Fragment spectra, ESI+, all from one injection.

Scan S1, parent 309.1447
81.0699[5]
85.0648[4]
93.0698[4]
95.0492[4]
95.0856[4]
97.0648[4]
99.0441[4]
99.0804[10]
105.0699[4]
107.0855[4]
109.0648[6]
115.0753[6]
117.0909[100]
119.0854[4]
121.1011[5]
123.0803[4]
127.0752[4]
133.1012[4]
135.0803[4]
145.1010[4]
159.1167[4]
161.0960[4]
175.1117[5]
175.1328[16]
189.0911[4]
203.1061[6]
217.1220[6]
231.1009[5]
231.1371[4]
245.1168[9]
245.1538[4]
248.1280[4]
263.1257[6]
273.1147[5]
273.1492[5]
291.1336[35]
C15H21N2O5+; most likely C15H20N2O5 as [M+H]+. No structure assigned. Estimated probability 0.79. RT = 332 s.
Peak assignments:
81.0699 = C6H9+
85.0648 = C5H9O+
93.0698 = C7H9+
95.0492 = C6H7O+
95.0856 = C7H11+
97.0648 = C6H9O+
99.0441 = C5H7O2+
99.0804 = C6H11O+
105.0699 = C8H9+
109.0648 = C7H9O+
115.0753 = C6H11O2+
117.0909 = C6H13O2+
123.0803 = C8H11O+
135.0803 = C9H11O+
161.0960 = C11H13O+
175.1117 = C12H15O+
203.1061 = C13H15O2+
217.1220 = C14H17O2+ (loss of CH4N2O3)
231.1009 = C14H15O3+ (loss of CH6N2O2)
248.1280 = C14H18NO3+ (loss of CH3NO2)
291.1336 = C15H19N2O4+ (loss of H2O)

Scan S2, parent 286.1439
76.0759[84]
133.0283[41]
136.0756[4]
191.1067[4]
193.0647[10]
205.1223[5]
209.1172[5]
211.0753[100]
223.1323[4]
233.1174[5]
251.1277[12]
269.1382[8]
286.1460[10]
C17H20NO3+; most likely C17H19NO3 as [M+H]+. No structure assigned. Estimated probability 0.97. RT = 333 s.
Peak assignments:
76.0759 = C3H10NO+
133.0283 = C8H5O2+
191.1067 = C12H15O2+ (loss of C5H5NO)
193.0647 = C14H9O+ (loss of C3H11NO2)
205.1223 = C13H17O2+ (loss of C4H3NO)
209.1172 = C12H17O3+ (loss of C5H3N)
211.0753 = C14H11O2+ (loss of C3H9NO)
233.1174 = C14H17O3+ (loss of C3H3N)
286.1460 = precursor

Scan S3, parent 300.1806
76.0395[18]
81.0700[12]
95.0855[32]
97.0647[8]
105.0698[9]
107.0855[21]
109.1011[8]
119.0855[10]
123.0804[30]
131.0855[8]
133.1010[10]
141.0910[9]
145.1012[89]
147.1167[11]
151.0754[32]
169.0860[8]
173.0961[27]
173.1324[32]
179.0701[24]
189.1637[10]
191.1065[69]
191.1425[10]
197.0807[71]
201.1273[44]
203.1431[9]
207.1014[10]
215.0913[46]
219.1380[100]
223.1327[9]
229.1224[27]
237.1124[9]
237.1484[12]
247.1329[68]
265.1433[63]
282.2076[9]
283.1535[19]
Ion formula C15H26NO5+; adduct and structure open. Estimated probability 1.00. RT = 334 s.
Peak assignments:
81.0700 = C6H9+
95.0855 = C7H11+
97.0647 = C6H9O+
105.0698 = C8H9+
107.0855 = C8H11+
109.1011 = C8H13+
119.0855 = C9H11+
123.0804 = C8H11O+
131.0855 = C10H11+
133.1010 = C10H13+
141.0910 = C8H13O2+
145.1012 = C11H13+
147.1167 = C11H15+
151.0754 = C9H11O2+
169.0860 = C9H13O3+
173.0961 = C12H13O+
173.1324 = C13H17+
189.1637 = C14H21+
191.1065 = C12H15O2+
191.1425 = C13H19O+
197.0807 = C10H13O4+
201.1273 = C14H17O+ (loss of CH9NO4)
203.1431 = C14H19O+ (loss of CH7NO4)
207.1014 = C12H15O3+ (loss of C3H11NO2)
215.0913 = C10H15O5+ (loss of C5H11N)
219.1380 = C14H19O2+ (loss of CH7NO3)
223.1327 = C13H19O3+ (loss of C2H7NO2)
229.1224 = C15H17O2+ (loss of H9NO3)
237.1124 = C13H17O4+ (loss of C2H9NO)
237.1484 = C14H21O3+ (loss of CH5NO2)
247.1329 = C15H19O3+ (loss of 2 H2O + NH3)
265.1433 = C15H21O4+ (loss of H2O + NH3)
283.1535 = C15H23O5+ (loss of NH3)

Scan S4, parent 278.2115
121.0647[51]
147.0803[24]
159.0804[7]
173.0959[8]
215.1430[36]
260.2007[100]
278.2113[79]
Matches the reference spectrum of Venlafaxine. Formula C17H27NO2, ion [M+H]+, structure COc1ccc(C(CN(C)C)C2(O)CCCCC2)cc1. RT = 337 s.
Peak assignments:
121.0647 = C8H9O+
147.0803 = C10H11O+
215.1430 = C15H19O+ (loss of C2H9NO)
260.2007 = C17H26NO+ (loss of H2O)
278.2113 = precursor

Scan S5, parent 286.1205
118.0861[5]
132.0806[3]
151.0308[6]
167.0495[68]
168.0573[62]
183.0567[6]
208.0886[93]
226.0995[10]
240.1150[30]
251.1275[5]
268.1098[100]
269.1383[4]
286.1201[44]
C14H21ClNO3+; most likely C14H20ClNO3 as [M+H]+. No structure assigned. Likely class: Carboxylic acids and derivatives. Estimated probability 1.00. RT = 338 s.
Peak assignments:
118.0861 = C5H12NO2+
151.0308 = C9H8Cl+
167.0495 = C9H10ClN+•
168.0573 = C9H11ClN+
183.0567 = C10H12ClO+
208.0886 = C12H15ClN+ (loss of C2H6O3)
226.0995 = C12H17ClNO+ (loss of C2H4O2)
240.1150 = C13H19ClNO+ (loss of CH2O2)
268.1098 = C14H19ClNO2+ (loss of H2O)
286.1201 = precursor

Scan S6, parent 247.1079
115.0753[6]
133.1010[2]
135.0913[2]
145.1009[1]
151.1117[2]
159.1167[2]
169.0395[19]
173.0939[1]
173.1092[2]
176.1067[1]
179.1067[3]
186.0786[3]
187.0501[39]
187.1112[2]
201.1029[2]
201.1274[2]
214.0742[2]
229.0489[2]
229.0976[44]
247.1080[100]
C13H15N2O3+; most likely C13H14N2O3 as [M+H]+. No structure assigned. Estimated probability 0.95. RT = 340 s.
Peak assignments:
115.0753 = C6H11O2+
133.1010 = C10H13+
151.1117 = C10H15O+ (loss of C3N2O2)
159.1167 = C12H15+ (loss of CN2O3)
179.1067 = C11H15O2+ (loss of C2N2O)
187.0501 = C10H7N2O2+ (loss of C3H8O)
201.1029 = C12H13N2O+ (loss of CH2O2)
229.0976 = C13H13N2O2+ (loss of H2O)
247.1080 = precursor

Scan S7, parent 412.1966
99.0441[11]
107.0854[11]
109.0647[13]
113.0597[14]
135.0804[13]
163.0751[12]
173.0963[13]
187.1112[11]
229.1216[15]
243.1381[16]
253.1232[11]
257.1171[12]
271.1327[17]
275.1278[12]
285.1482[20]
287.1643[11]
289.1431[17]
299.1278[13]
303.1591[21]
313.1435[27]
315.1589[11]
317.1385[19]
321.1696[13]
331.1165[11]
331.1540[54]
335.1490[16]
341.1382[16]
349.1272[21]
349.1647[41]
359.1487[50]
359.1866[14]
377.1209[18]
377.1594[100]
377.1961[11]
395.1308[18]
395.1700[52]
C20H30NO8+; most likely C20H26O8 as [M+NH4]+. No structure assigned. Estimated probability 0.96. RT = 341 s.
Peak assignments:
99.0441 = C5H7O2+
107.0854 = C8H11+
109.0647 = C7H9O+
113.0597 = C6H9O2+
135.0804 = C9H11O+
163.0751 = C10H11O2+
173.0963 = C12H13O+
187.1112 = C13H15O+
229.1216 = C15H17O2+
243.1381 = C16H19O2+
271.1327 = C17H19O3+
275.1278 = C16H19O4+
285.1482 = C18H21O3+
287.1643 = C18H23O3+
289.1431 = C17H21O4+
299.1278 = C18H19O4+
303.1591 = C18H23O4+
313.1435 = C19H21O4+ (loss of CH9NO4)
315.1589 = C19H23O4+ (loss of CH7NO4)
317.1385 = C18H21O5+ (loss of C2H9NO3)
321.1696 = C18H25O5+ (loss of C2H5NO3)
331.1165 = C18H19O6+ (loss of C2H11NO2)
331.1540 = C19H23O5+ (loss of CH7NO3)
335.1490 = C18H23O6+ (loss of C2H7NO2)
341.1382 = C20H21O5+ (loss of H9NO3)
349.1272 = C18H21O7+ (loss of C2H9NO)
349.1647 = C19H25O6+ (loss of CH5NO2)
359.1487 = C20H23O6+ (loss of 2 H2O + NH3)
377.1594 = C20H25O7+ (loss of H2O + NH3)
395.1700 = C20H27O8+ (loss of NH3)

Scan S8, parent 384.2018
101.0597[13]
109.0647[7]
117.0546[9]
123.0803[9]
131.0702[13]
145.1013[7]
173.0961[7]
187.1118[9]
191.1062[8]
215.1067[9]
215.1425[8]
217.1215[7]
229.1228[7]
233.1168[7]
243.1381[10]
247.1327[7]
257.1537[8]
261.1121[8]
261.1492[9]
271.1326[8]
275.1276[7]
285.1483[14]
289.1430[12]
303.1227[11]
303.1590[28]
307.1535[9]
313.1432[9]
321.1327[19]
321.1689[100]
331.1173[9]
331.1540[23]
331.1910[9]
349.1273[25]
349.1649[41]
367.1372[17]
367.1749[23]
C19H30NO7+; most likely C19H26O7 as [M+NH4]+. No structure assigned. Estimated probability 0.94. RT = 342 s.
Peak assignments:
101.0597 = C5H9O2+
109.0647 = C7H9O+
117.0546 = C5H9O3+
123.0803 = C8H11O+
131.0702 = C6H11O3+
145.1013 = C11H13+
173.0961 = C12H13O+
187.1118 = C13H15O+
191.1062 = C12H15O2+
215.1425 = C15H19O+
217.1215 = C14H17O2+
233.1168 = C14H17O3+
243.1381 = C16H19O2+
247.1327 = C15H19O3+
257.1537 = C17H21O2+
261.1492 = C16H21O3+
271.1326 = C17H19O3+
275.1276 = C16H19O4+
285.1483 = C18H21O3+ (loss of CH9NO4)
289.1430 = C17H21O4+ (loss of C2H9NO3)
303.1227 = C17H19O5+ (loss of C2H11NO2)
303.1590 = C18H23O4+ (loss of CH7NO3)
307.1535 = C17H23O5+ (loss of C2H7NO2)
313.1432 = C19H21O4+ (loss of H9NO3)
321.1327 = C17H21O6+ (loss of C2H9NO)
321.1689 = C18H25O5+ (loss of CH5NO2)
331.1540 = C19H23O5+ (loss of 2 H2O + NH3)
349.1649 = C19H25O6+ (loss of H2O + NH3)
367.1749 = C19H27O7+ (loss of NH3)

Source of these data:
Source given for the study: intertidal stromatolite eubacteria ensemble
Acquired on: Q Exactive
Material: pool water (dissolved organic matter)
Setting: stromatolite barrage pool
Method: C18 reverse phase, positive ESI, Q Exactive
Site: S2
Data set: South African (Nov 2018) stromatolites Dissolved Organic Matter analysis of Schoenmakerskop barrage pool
